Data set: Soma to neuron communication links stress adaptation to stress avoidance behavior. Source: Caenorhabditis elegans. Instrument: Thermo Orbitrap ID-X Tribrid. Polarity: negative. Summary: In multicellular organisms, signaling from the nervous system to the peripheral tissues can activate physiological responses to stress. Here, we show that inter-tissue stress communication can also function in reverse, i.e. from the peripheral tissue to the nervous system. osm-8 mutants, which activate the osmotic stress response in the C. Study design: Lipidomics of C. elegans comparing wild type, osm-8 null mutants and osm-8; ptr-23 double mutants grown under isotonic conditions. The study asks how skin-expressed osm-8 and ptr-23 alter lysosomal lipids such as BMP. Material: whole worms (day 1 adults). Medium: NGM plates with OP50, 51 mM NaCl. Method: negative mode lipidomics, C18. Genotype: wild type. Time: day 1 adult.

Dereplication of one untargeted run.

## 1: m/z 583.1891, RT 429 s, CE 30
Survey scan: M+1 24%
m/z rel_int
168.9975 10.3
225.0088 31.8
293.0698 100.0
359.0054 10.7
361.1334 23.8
Unknown.

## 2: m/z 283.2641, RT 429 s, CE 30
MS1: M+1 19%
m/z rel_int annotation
57.0347 0.7 C3H5O-
83.0500 1.0 C5H7O-
99.0446 0.7 C5H7O2-
283.2642 100.0 C18H35O2- precursor
Ion formula C18H35O2-; adduct and structure open. May be an in-source fragment. Estimated probability 0.99.

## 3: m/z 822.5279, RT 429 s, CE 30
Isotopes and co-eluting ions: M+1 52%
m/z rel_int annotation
97.8575 3.3
168.0433 5.5 C4H11NO4P-
239.2016 60.0 C15H27O2-
257.2271 17.4 C19H29-
267.2345 8.0
301.2171 100.0 C20H29O2-
302.2225 5.9
464.2803 12.3
748.4907 24.9 C42H71NO8P-
PC 15:1_20:5, C43H74NO8P, [M+CH3COO]-; phosphatidylcholine by its class-specific fragments.

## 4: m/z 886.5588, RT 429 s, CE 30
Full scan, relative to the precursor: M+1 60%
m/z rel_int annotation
168.0430 4.6 C4H11NO4P-
224.0688 2.6
257.2272 5.1 C19H29-
259.2422 2.2
301.2172 26.9 C20H29O2-
302.2209 2.2
303.2329 100.0 C20H31O2-
304.2361 7.8
526.2936 5.1 C27H45NO7P-
812.5233 12.9 C47H75NO8P-
813.5260 2.6
Level 3: PC 20:4_20:5 | C48H78NO8P | [M+CH3COO]-.

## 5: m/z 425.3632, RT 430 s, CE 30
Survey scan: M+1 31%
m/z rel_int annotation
59.0138 100.0 C2H3O2-
365.3421 16.3 C24H45O2-
383.3531 75.7 C24H47O3-
425.3647 49.7 C26H49O4- precursor
Ion formula C26H49O4-; adduct and structure open. Likely class: Fatty Acyls. Estimated probability 1.00.

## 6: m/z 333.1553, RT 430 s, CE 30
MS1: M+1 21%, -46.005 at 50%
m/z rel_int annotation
57.0346 17.0 C3H5O-
59.0138 100.0 C2H3O2-
87.0093 24.8 C3H3O3-
128.0146 17.9
146.0225 18.5
273.1339 24.7 C13H21O6-
296.9279 17.2
Ion formula C15H25O8-; adduct and structure open. Estimated probability 0.98.

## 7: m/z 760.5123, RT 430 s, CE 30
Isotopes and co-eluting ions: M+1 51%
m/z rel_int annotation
227.2022 38.4 C14H27O2-
251.2021 100.0 C16H27O2-
253.2188 18.2
269.2495 43.8 C17H33O2-
279.2342 25.3
281.2487 33.1 C18H33O2-
293.2126 67.4 C18H29O3-
311.2230 50.2 C18H31O4-
686.4780 27.8 C37H69NO8P-
PC 14:0_16:2, C38H72NO8P, [M+CH3COO]-; phosphatidylcholine by its class-specific fragments.

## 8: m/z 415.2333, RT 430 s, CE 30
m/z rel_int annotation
59.0138 100.0 C2H3O2-
87.0085 8.7 C3H3O3-
143.0719 6.2 C7H11O3-
152.1459 4.1
302.8070 3.9
324.2515 4.1
351.1500 3.9
415.2342 7.0 C21H35O8- precursor
Ion formula C21H35O8-; adduct and structure open. Estimated probability 0.98.

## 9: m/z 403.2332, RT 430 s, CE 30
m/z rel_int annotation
57.0345 20.3 C3H5O-
59.0139 100.0 C2H3O2-
99.0452 18.2 C5H7O2-
113.0610 23.2 C6H9O2-
121.1452 16.8
257.3206 18.4
400.3175 26.1
Ion formula C20H35O8-; adduct and structure open. Estimated probability 0.99.

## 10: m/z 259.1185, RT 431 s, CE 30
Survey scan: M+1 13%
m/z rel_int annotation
59.0139 44.3 C2H3O2-
78.0870 14.6
87.0086 100.0 C3H3O3-
99.0451 23.2 C5H7O2-
111.0815 15.3 C7H11O-
154.8729 12.9
259.1191 95.2 C12H19O6- precursor
Ion formula C12H19O6-; adduct and structure open. Estimated probability 1.00.

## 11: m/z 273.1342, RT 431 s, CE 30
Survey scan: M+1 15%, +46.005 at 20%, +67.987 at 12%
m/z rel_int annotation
57.0345 26.7 C3H5O-
59.0137 100.0 C2H3O2-
87.0088 41.5 C3H3O3-
113.0610 17.8 C6H9O2-
169.0882 27.8
180.1871 18.6
213.0768 85.0 C10H13O5-
273.1343 90.4 C13H21O6- precursor
Ion formula C13H21O6-; adduct and structure open. Estimated probability 1.00.

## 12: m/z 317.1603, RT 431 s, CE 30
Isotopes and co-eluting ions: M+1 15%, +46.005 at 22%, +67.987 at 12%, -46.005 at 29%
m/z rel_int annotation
57.0346 45.9 C3H5O-
59.0139 100.0 C2H3O2-
87.0085 61.3 C3H3O3-
97.0660 26.7 C6H9O-
99.0453 67.6 C5H7O2-
298.8235 20.7
Ion formula C15H25O7-; adduct and structure open. Estimated probability 0.92.

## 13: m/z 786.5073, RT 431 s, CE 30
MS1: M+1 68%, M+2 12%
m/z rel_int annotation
84.9072 4.0
88.0489 4.7
168.0440 11.9 C4H11NO4P-
168.1653 4.9
224.0702 6.3 C7H15NO5P-
257.2270 23.9 C19H29-
275.2013 8.2 C18H27O2-
277.2176 100.0 C18H29O2-
278.2231 6.0
293.2132 17.5
295.2643 9.1 C19H35O2-
301.2173 99.3 C20H29O2-
301.2561 7.2
302.2227 5.5
502.2951 6.5 C25H45NO7P-
616.4182 5.4
Likely formula C45H74NO8P ([M-H]-, ion C45H73NO8P-). Likely class: Glycerophospholipids. Estimated probability 0.98.
Candidates for C45H74NO8P [M-H]-, with the chance of each: CCC=CCC=CCC=CCC=CCC=CCCCC(=O)OC(COC(=O)CCCCC=CCC=CCC=CCCCCC)COP(=O)(O)OCCN(C)C 0.18; CCC=CCC=CCC=CCC=CCC=CCCCC(=O)OCC(COP(=O)(O)OCCN(C)C)OC(=O)CCCCCCCC=CCC=CCC=CCC 0.17; something else 0.65

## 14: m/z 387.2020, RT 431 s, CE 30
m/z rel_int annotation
59.0139 100.0 C2H3O2-
87.0089 23.7 C3H3O3-
88.0262 18.7
146.9933 17.3 C4H3O6-
213.2154 19.4
387.2039 48.4 C19H31O8- precursor
Ion formula C19H31O8-; adduct and structure open. Estimated probability 0.92.

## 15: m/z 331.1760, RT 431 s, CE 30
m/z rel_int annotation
59.0139 100.0 C2H3O2-
87.0090 9.6 C3H3O3-
129.9678 7.6
240.2333 7.2
271.1200 9.6
331.1791 11.4 C16H27O7- precursor
Ion formula C16H27O7-; adduct and structure open. Estimated probability 0.98.

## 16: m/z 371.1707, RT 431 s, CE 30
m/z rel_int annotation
59.0139 100.0 C2H3O2-
87.0089 39.5 C3H3O3-
100.1081 28.0
143.0719 28.4 C7H11O3-
Ion formula C18H27O8-; adduct and structure open. Estimated probability 0.97.

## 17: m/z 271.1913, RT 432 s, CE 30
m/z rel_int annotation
59.0140 47.5 C2H3O2-
59.0374 27.4
87.0086 37.4 C3H3O3-
113.0602 33.7 C6H9O2-
183.1028 44.0 C10H15O3-
226.8701 32.1
271.1918 100.0 C15H27O4- precursor
Ion formula C15H27O4-; adduct and structure open. Estimated probability 0.95.

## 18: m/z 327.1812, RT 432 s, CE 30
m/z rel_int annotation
59.0139 100.0 C2H3O2-
87.0085 33.7 C3H3O3-
Ion formula C17H27O6-; adduct and structure open. Estimated probability 0.93.

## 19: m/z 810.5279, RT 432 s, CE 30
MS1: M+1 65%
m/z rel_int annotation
168.0434 12.9 C4H11NO4P-
224.0706 7.5
227.2025 56.8 C14H27O2-
241.2170 24.8 C15H29O2-
253.2182 13.7
257.2281 17.2 C19H29-
267.7863 6.8
275.2030 21.4
287.2009 39.8 C19H27O2-
301.2177 100.0 C20H29O2-
302.2198 9.4
303.2332 10.1 C20H31O2-
452.2774 14.9 C21H43NO7P-
736.4945 42.2
phosphatidylcholine; PC 34:5; C42H74NO8P; [M+CH3COO]-.

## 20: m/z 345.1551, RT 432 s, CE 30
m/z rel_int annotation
59.0140 100.0 C2H3O2-
63.9049 15.5
87.0084 23.5 C3H3O3-
113.0612 19.3 C6H9O2-
345.1555 34.1 C16H25O8- precursor
Ion formula C16H25O8-; adduct and structure open. Estimated probability 0.97.

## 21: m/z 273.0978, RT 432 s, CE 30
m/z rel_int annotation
57.0345 17.5 C3H5O-
59.0138 81.2 C2H3O2-
73.0298 18.3 C3H5O2-
87.0090 42.7 C3H3O3-
169.0867 21.6 C9H13O3-
213.0769 100.0 C10H13O5-
273.0984 40.9 C12H17O7- precursor
Ion formula C12H17O7-; adduct and structure open. Estimated probability 0.99.

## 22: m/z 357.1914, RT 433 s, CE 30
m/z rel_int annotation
57.0346 55.2 C3H5O-
59.0139 95.3 C2H3O2-
87.0086 100.0 C3H3O3-
129.0202 36.4 C5H5O4-
143.0720 62.5 C7H11O3-
357.1921 79.4 C18H29O7- precursor
Ion formula C18H29O7-; adduct and structure open. Estimated probability 0.99.
